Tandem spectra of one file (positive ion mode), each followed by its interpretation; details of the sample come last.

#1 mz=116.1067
81.0700/0.12 [C6H9+] 98.0963/1.00 [C6H12N+] 116.1068/0.43 [precursor]
Annotation: Composition C6H14NO+; not identified further. Confidence 1.00. RT = 9.3 min

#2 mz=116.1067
81.0699/0.13 [C6H9+] 98.0964/1.00 [C6H12N+] 116.1068/0.53 [precursor]
Annotation: Composition C6H14NO+; not identified further. Confidence 1.00. RT = 9.4 min

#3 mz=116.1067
81.0699/0.12 [C6H9+] 98.0963/1.00 [C6H12N+] 116.1068/0.47 [precursor]
Annotation: Composition C6H14NO+; not identified further. Confidence 1.00. RT = 9.1 min

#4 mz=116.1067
81.0700/0.13 [C6H9+] 88.0756/0.04 98.0712/0.50 98.0963/1.00 [C6H12N+] 99.0551/0.07 116.1068/0.86 [precursor]
Annotation: Composition C6H14NO+; not identified further. Confidence 1.00. RT = 9.7 min

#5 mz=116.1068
79.0543/0.03 81.0699/0.11 [C6H9+] 98.0964/1.00 [C6H12N+] 116.1069/0.53 [precursor]
Annotation: Composition C6H14NO+; not identified further. Confidence 1.00. RT = 9.6 min

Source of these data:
Species: Homo sapiens
Instrument: Q Exactive
Method: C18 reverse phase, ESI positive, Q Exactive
Extract: methanol-water (1:1)
Material: tooth powder
Clinical group: no disease reported
Title: phase2 1000 teeth
Tags: Teeth, Stains
MassIVE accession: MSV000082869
